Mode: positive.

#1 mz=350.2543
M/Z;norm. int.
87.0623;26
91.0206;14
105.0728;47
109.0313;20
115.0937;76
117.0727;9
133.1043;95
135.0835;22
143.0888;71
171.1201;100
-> Unknown. RT 9.0 min.

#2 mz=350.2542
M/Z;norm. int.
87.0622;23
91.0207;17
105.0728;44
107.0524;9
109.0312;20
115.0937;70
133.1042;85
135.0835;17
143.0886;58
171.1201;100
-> No annotation. RT 9.0 min.

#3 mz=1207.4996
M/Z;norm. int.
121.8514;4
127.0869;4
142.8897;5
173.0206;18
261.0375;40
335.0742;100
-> No confident match or formula. RT 9.1 min.

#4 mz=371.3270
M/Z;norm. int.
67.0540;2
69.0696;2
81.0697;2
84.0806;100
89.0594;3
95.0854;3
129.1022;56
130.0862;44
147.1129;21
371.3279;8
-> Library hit: CCCCCCCCCCCCCCC(=O)NC(CCCCN)C(=O)O; C21H42N2O3; [M+H]+. The spectrum does not place double bonds or branches. RT 9.1 min.
Fragment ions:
81.0697 C6H9+
84.0806 C5H10N+
95.0854 C7H11+
129.1022 C6H13N2O+
130.0862 C6H12NO2+
147.1129 C6H15N2O2+
371.3279 C21H43N2O3+ (precursor)

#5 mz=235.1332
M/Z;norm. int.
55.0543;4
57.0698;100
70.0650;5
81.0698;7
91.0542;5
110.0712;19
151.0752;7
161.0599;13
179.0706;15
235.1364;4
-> The ion is C14H19O3+. Confidence 1.00. RT 9.1 min.
Fragment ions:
57.0698 C4H9+ (loss of C10H10O3)
81.0698 C6H9+ (loss of C8H10O3)
91.0542 C7H7+ (loss of C7H12O3)
151.0752 C9H11O2+ (loss of C5H8O)
161.0599 C10H9O2+ (loss of C4H10O)
179.0706 C10H11O3+ (loss of C4H8)

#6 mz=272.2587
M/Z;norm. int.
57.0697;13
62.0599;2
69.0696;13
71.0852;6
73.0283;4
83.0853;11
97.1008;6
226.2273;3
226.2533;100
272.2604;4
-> Ion C16H34NO2+, likely [M+H]+ of C16H33NO2; structure open. Likely class: Carboxylic acids and derivatives. Confidence 0.95. RT 9.1 min.
Fragment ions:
57.0697 C4H9+
69.0696 C5H9+
71.0852 C5H11+
83.0853 C6H11+ (loss of C10H23NO2)
97.1008 C7H13+ (loss of C9H21NO2)
226.2533 C15H32N+ (loss of CH2O2)
272.2604 C16H34NO2+ (precursor)
Possible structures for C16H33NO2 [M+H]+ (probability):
52% 2-aminohexadecanoic acid, CCCCCCCCCCCCCCC(N)C(=O)O
48% none of these

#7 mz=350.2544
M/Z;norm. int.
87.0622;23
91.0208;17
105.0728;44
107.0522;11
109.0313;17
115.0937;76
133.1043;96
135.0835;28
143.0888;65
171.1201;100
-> Unknown. RT 9.1 min.

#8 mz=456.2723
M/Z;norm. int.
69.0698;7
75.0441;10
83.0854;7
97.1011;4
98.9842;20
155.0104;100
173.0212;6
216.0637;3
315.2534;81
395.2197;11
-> The ion is C20H43NO8P+. Likely class: Glycerophospholipids. Confidence 1.00. RT 9.2 min.
Fragment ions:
69.0698 C5H9+
75.0441 C3H7O2+
83.0854 C6H11+
97.1011 C7H13+
98.9842 H4O4P+
155.0104 C3H8O5P+
173.0212 C3H10O6P+
315.2534 C18H35O4+ (loss of C2H8NO4P)
395.2197 C18H36O7P+ (loss of C2H7NO)

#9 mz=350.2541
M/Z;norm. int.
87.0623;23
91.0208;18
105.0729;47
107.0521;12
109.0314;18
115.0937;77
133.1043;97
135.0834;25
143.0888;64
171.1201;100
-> Unassigned. RT 9.2 min.

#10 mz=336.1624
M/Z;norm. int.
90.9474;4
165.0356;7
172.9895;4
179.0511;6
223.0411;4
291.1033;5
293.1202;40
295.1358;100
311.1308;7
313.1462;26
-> No confident match or formula. RT 9.3 min.

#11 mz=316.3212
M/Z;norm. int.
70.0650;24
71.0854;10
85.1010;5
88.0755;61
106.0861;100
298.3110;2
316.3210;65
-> The ion is C19H42NO2+. Confidence 1.00. RT 9.3 min.
Fragment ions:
71.0854 C5H11+
85.1010 C6H13+
316.3210 C19H42NO2+ (precursor)

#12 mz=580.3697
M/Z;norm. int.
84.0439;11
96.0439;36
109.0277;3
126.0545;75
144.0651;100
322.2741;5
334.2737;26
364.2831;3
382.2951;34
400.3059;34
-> Ion C28H54NO11+, likely [M+H]+ of C28H53NO11; structure open. Likely class: Organooxygen compounds. Confidence 0.99. RT 9.3 min.
Fragment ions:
84.0439 C4H6NO+
96.0439 C5H6NO+
126.0545 C6H8NO2+
144.0651 C6H10NO3+
322.2741 C20H36NO2+
382.2951 C22H40NO4+ (loss of C6H14O7)
400.3059 C22H42NO5+ (loss of C6H12O6)
Possible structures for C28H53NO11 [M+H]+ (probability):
9% CCCCCCCCCCCCCCCC(=O)NC1C(OC2OC(CO)C(O)C(O)C2O)OC(CO)C(O)C1O (in silico)
7% CCCCCCCCCCCCCCCC(=O)NC1C(O)OC(CO)C(OC2OC(CO)C(O)C(O)C2O)C1O (in silico)
3% CCCCCCCCCCCCCCCC(=O)NC1C(OC2C(O)C(O)C(O)C(O)C2O)OC(CO)C(O)C1O (in silico)
81% none of these

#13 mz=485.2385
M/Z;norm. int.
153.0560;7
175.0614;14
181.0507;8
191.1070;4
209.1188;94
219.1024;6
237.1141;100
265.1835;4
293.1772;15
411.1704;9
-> No confident match or formula. RT 9.3 min.

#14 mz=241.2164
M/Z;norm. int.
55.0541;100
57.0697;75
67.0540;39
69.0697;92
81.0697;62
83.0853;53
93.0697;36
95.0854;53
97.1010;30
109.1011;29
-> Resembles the [M+H]+ spectrum of FA 14:1 (m/z 227.2006); the precursor differs by +CH2. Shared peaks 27, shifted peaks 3. So [M+H]+ of C15H28O2. Probably one more CH2 (methylated form or homolog); the site is not known. RT 9.3 min.
Fragment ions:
55.0541 C4H7+ (loss of C11H22O2)
57.0697 C4H9+ (loss of C11H20O2)
67.0540 C5H7+ (loss of C10H22O2)
69.0697 C5H9+ (loss of C10H20O2)
81.0697 C6H9+ (loss of C9H20O2)
83.0853 C6H11+ (loss of C9H18O2)
93.0697 C7H9+ (loss of C8H20O2)
95.0854 C7H11+ (loss of C8H18O2)
97.1010 C7H13+ (loss of C8H16O2)
109.1011 C8H13+ (loss of C7H16O2)

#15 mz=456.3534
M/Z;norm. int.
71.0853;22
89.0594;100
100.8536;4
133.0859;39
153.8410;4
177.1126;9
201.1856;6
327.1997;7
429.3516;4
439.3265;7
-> Ion C22H50NO8+, likely [M+NH4]+ of C22H46O8; structure open. Likely class: Organooxygen compounds. Confidence 0.97. RT 9.4 min.
Fragment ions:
71.0853 C5H11+
89.0594 C4H9O2+
133.0859 C6H13O3+
177.1126 C8H17O4+
201.1856 C12H25O2+
439.3265 C22H47O8+ (loss of NH3)
Possible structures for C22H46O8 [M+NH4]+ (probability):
47% CCCCCCCCOCCOCCOCCOCCOCCOCCOCCO
9% CCCCC(CC)COCCOCCOCCOCCOCCOCCOCCO
44% none of these

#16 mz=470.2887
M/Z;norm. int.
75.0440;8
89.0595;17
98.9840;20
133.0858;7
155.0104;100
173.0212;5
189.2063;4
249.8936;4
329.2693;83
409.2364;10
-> The ion is C21H45NO8P+. Likely class: Glycerophospholipids. Confidence 1.00. RT 9.6 min.
Fragment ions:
75.0440 C3H7O2+
89.0595 C4H9O2+
98.9840 H4O4P+
133.0858 C6H13O3+
155.0104 C3H8O5P+
173.0212 C3H10O6P+
329.2693 C19H37O4+ (loss of C2H8NO4P)

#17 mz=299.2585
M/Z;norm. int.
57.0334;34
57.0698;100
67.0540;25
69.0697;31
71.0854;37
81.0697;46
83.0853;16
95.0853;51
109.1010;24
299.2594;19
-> The ion is C18H35O3+. Likely class: Glycerolipids. Confidence 1.00. RT 9.6 min.
Fragment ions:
57.0334 C3H5O+
57.0698 C4H9+
67.0540 C5H7+
69.0697 C5H9+
71.0854 C5H11+
81.0697 C6H9+
83.0853 C6H11+
95.0853 C7H11+
109.1010 C8H13+ (loss of C10H22O3)
299.2594 C18H35O3+ (precursor)

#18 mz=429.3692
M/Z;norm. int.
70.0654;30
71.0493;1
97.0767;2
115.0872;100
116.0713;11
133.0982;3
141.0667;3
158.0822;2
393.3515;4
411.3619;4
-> Ion C24H49N2O4+, likely [M+H]+ of C24H48N2O4; structure open. Likely class: Carboxylic acids and derivatives. Confidence 1.00. RT 9.7 min.
Fragment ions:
70.0654 C4H8N+
115.0872 C5H11N2O+
116.0713 C5H10NO2+
Possible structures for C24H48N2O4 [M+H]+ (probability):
21% CCCCCCCCCCCCCCCCC(O)CC(=O)NC(CCCN)C(=O)O (in silico)
79% none of these

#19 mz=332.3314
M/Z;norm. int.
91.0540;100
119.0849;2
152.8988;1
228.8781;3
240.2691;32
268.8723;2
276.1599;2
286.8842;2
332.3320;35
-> The ion is C23H42N+. Likely class: Benzene and substituted derivatives. Confidence 1.00. RT 9.8 min.
Fragment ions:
91.0540 C7H7+
240.2691 C16H34N+ (loss of C7H8)
332.3320 C23H42N+ (precursor)

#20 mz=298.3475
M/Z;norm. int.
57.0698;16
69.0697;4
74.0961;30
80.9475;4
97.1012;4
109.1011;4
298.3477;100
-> The ion is C20H44N+. Likely class: Organonitrogen compounds. Confidence 1.00. RT 9.9 min.
Fragment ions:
57.0698 C4H9+
69.0697 C5H9+
74.0961 C4H12N+
97.1012 C7H13+
298.3477 C20H44N+ (precursor)

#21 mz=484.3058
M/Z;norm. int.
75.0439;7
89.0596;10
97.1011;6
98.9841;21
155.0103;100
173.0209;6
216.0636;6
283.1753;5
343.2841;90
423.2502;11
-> The ion is C22H47NO8P+. Likely class: Glycerophospholipids. Confidence 0.99. RT 9.9 min.
Fragment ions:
75.0439 C3H7O2+
89.0596 C4H9O2+
97.1011 C7H13+
98.9841 H4O4P+
155.0103 C3H8O5P+
173.0209 C3H10O6P+
216.0636 C5H15NO6P+
343.2841 C20H39O4+ (loss of C2H8NO4P)
423.2502 C20H40O7P+ (loss of C2H7NO)

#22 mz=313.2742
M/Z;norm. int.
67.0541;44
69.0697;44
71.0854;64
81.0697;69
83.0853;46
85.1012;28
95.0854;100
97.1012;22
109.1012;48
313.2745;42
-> The ion is C19H37O3+. Likely class: Glycerolipids. Confidence 1.00. RT 10.0 min.
Fragment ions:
67.0541 C5H7+
69.0697 C5H9+
71.0854 C5H11+
81.0697 C6H9+
83.0853 C6H11+
85.1012 C6H13+
95.0854 C7H11+
97.1012 C7H13+
109.1012 C8H13+
313.2745 C19H37O3+ (precursor)

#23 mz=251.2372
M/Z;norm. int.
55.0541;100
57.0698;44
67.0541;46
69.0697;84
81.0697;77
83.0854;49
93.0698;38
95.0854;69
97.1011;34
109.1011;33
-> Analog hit: FA 16:1 | [M+H-H2O]+ | delta +14.0157 | +CH2. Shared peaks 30, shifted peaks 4. Ion formula C17H31O+. Reads as one more CH2 (methylated form or homolog). RT 10.1 min.
Fragment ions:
55.0541 C4H7+ (loss of C13H24O)
57.0698 C4H9+ (loss of C13H22O)
67.0541 C5H7+ (loss of C12H24O)
69.0697 C5H9+ (loss of C12H22O)
81.0697 C6H9+ (loss of C11H22O)
83.0854 C6H11+ (loss of C11H20O)
93.0698 C7H9+ (loss of C10H22O)
95.0854 C7H11+ (loss of C10H20O)
97.1011 C7H13+ (loss of C10H18O)
109.1011 C8H13+ (loss of C9H18O)

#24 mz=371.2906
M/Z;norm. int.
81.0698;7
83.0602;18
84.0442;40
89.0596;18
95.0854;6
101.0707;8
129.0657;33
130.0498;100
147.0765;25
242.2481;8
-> Ion C20H39N2O4+, likely [M+H]+ of C20H38N2O4; structure open. Confidence 0.98. RT 10.1 min.
Fragment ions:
81.0698 C6H9+
83.0602 C4H7N2+
84.0442 C4H6NO+
95.0854 C7H11+
101.0707 C4H9N2O+
129.0657 C5H9N2O2+
130.0498 C5H8NO3+
147.0765 C5H11N2O3+
242.2481 C15H32NO+ (loss of C5H7NO3)
Possible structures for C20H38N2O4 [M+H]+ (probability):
9% 5-amino-5-oxo-2-(pentadecanoylamino)pentanoic acid, CCCCCCCCCCCCCCC(=O)NC(CCC(N)=O)C(=O)O (in silico)
91% none of these

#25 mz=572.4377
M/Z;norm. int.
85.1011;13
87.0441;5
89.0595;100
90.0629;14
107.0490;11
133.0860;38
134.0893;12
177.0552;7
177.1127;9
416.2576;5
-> Ion C28H62NO10+, likely [M+NH4]+ of C28H58O10; structure open. Likely class: Organooxygen compounds. Confidence 0.94. RT 10.2 min.
Fragment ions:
85.1011 C6H13+
87.0441 C4H7O2+
89.0595 C4H9O2+
107.0490 C7H7O+
133.0860 C6H13O3+
177.0552 C10H9O3+
177.1127 C8H17O4+
Possible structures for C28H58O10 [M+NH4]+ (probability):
13% CCCCCCCCCCOCCOCCOCCOCCOCCOCCOCCOCCOCCO
5% CCCCCCC(CCC)OCCOCCOCCOCCOCCOCCOCCOCCOCCO
4% CCCCCCCCC(C)OCCOCCOCCOCCOCCOCCOCCOCCOCCO (in silico)
78% none of these

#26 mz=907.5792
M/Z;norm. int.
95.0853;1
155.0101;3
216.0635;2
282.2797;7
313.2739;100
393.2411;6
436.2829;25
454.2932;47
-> The ion is C42H89N2O14P2+. Likely class: Glycerophospholipids. Confidence 0.99. RT 10.3 min.
Fragment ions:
282.2797 C18H36NO+
313.2739 C19H37O3+

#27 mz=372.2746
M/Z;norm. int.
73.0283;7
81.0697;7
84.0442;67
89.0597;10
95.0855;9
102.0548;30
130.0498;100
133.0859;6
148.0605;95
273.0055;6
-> Ion C20H38NO5+, likely [M+H]+ of C20H37NO5; structure open. Likely class: Carboxylic acids and derivatives. Confidence 0.99. RT 10.3 min.
Fragment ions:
73.0283 C3H5O2+
81.0697 C6H9+
84.0442 C4H6NO+
95.0855 C7H11+
102.0548 C4H8NO2+
130.0498 C5H8NO3+
148.0605 C5H10NO4+
Possible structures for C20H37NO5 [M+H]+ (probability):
10% 2-(pentadecanoylamino)pentanedioic acid, CCCCCCCCCCCCCCC(=O)NC(CCC(=O)O)C(=O)O (in silico)
90% none of these

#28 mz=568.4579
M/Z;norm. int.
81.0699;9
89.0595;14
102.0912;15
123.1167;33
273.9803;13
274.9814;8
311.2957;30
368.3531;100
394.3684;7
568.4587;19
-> Ion C33H62NO6+, likely [M+H]+ of C33H61NO6; structure open. Likely class: Fatty Acyls. Confidence 0.94. RT 10.3 min.
Fragment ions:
81.0699 C6H9+
102.0912 C5H12NO+
123.1167 C9H15+
368.3531 C23H46NO2+
394.3684 C25H48NO2+ (loss of C8H14O4)
568.4587 C33H62NO6+ (precursor)
Possible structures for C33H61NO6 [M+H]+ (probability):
22% CCCCCCCCCCCCCCCCCC(=O)OCCN1C(C)(C)CC(OC(=O)CCC(=O)O)CC1(C)C (in silico)
78% none of these

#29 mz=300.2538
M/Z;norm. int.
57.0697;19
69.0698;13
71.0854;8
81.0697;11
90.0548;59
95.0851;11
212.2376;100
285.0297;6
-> Ion C17H34NO3+, likely [M+H]+ of C17H33NO3; structure open. Likely class: Carboxylic acids and derivatives. Confidence 0.95. RT 10.5 min.
Fragment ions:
57.0697 C4H9+
69.0698 C5H9+
71.0854 C5H11+
81.0697 C6H9+
90.0548 C3H8NO2+
95.0851 C7H11+
212.2376 C14H30N+ (loss of C3H4O3)
Possible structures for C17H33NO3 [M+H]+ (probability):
16% CCCCCCCCCCCCCC(NC(C)=O)C(=O)O (in silico)
8% Ala-C14:0, CCCCCCCCCCCCCC(=O)NC(C)C(=O)O
76% none of these

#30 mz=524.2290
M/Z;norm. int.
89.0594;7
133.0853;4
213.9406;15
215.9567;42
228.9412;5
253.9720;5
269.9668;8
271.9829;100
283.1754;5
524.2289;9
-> Unassigned. RT 10.5 min.

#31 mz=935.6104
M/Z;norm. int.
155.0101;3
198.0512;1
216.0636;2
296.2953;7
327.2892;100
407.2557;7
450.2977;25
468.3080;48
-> The ion is C44H93N2O14P2+. Likely class: Glycerophospholipids. Confidence 0.96. RT 10.5 min.
Fragment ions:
296.2953 C19H38NO+
327.2892 C20H39O3+
407.2557 C20H40O6P+
450.2977 C22H45NO6P+
468.3080 C22H47NO7P+

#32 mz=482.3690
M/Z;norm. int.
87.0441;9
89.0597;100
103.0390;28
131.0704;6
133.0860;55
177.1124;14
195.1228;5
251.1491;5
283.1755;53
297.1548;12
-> Ion C24H52NO8+, likely [M+NH4]+ of C24H48O8; structure open. Confidence 0.95. RT 10.8 min.
Fragment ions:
87.0441 C4H7O2+
89.0597 C4H9O2+
103.0390 C4H7O3+
131.0704 C6H11O3+
133.0860 C6H13O3+
177.1124 C8H17O4+
195.1228 C8H19O5+
251.1491 C11H23O6+
283.1755 C12H27O7+ (loss of C12H25NO)
297.1548 C12H25O8+ (loss of C12H27N)

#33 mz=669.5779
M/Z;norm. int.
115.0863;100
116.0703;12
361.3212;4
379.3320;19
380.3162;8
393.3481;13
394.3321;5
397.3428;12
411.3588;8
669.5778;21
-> Ion C39H77N2O6+, likely [M+H]+ of C39H76N2O6; structure open. Likely class: Carboxylic acids and derivatives. Confidence 0.97. RT 10.9 min.
Fragment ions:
115.0863 C5H11N2O+
116.0703 C5H10NO2+
361.3212 C23H41N2O+
379.3320 C23H43N2O2+
380.3162 C23H42NO3+
393.3481 C24H45N2O2+
394.3321 C24H44NO3+
397.3428 C23H45N2O3+
411.3588 C24H47N2O3+
669.5778 C39H77N2O6+ (precursor)
Possible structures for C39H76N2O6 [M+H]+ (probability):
6% CCCCCCCCCCCCCCCC(CC(=O)NC(CCCN)C(=O)O)OC(=O)CC(O)CCCCCCCCCCCCC (in silico)
4% CC(C)CCCCCCCCCCCC(O)CC(=O)OC(CCCCCCCCCCCC(C)C)CC(=O)NC(CCCN)C(=O)O (in silico)
90% none of these

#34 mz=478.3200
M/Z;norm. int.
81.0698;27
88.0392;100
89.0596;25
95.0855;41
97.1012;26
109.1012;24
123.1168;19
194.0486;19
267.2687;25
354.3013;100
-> Ion C24H48NO6S+, likely [M+H]+ of C24H47NO6S; structure open. Likely class: Carboxylic acids and derivatives. Confidence 0.94. RT 10.9 min.
Fragment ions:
81.0698 C6H9+
88.0392 C3H6NO2+
95.0855 C7H11+
97.1012 C7H13+
109.1012 C8H13+
123.1168 C9H15+
194.0486 C6H12NO4S+
267.2687 C18H35O+
354.3013 C21H40NO3+ (loss of C3H8O3S)

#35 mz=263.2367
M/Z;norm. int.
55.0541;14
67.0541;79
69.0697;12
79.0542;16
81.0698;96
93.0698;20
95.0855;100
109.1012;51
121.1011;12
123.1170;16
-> The ion is C18H31O+. Likely class: Fatty Acyls. Confidence 1.00. RT 10.9 min.
Fragment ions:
55.0541 C4H7+
67.0541 C5H7+ (loss of C13H24O)
69.0697 C5H9+ (loss of C13H22O)
79.0542 C6H7+ (loss of C12H24O)
81.0698 C6H9+ (loss of C12H22O)
93.0698 C7H9+ (loss of C11H22O)
95.0855 C7H11+ (loss of C11H20O)
109.1012 C8H13+ (loss of C10H18O)
121.1011 C9H13+ (loss of C9H18O)
123.1170 C9H15+ (loss of C9H16O)

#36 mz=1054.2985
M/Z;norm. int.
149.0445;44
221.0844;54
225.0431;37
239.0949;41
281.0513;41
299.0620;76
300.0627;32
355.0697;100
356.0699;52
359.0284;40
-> Unassigned. RT 10.9 min.

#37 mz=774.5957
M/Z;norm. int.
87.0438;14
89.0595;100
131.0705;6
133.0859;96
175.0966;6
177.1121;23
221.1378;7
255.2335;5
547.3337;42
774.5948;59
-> Ion C39H84NO13+, likely [M+NH4]+ of C39H80O13; structure open. Likely class: Organooxygen compounds. Confidence 0.94. RT 11.0 min.
Fragment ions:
87.0438 C4H7O2+
89.0595 C4H9O2+
131.0705 C6H11O3+
133.0859 C6H13O3+
175.0966 C8H15O4+
177.1121 C8H17O4+
221.1378 C10H21O5+
547.3337 C24H51O13+
774.5948 C39H84NO13+ (precursor)
Possible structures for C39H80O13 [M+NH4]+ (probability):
49% CCCCCCCCCCCCCCCOCCOCCOCCOCCOCCOCCOCCOCCOCCOCCOCCOCCO
51% none of these

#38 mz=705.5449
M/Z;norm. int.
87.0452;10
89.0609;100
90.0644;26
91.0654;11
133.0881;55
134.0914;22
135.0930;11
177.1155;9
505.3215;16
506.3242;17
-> Unknown. RT 11.0 min.

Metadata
Species: Amycolatopsis japonicum
MS platform: Orbitrap ID-X
Preparation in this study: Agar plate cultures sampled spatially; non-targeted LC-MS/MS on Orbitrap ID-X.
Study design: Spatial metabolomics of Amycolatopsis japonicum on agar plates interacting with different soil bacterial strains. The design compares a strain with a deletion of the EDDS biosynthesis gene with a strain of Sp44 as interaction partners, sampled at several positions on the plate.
Setting: agar plate
Data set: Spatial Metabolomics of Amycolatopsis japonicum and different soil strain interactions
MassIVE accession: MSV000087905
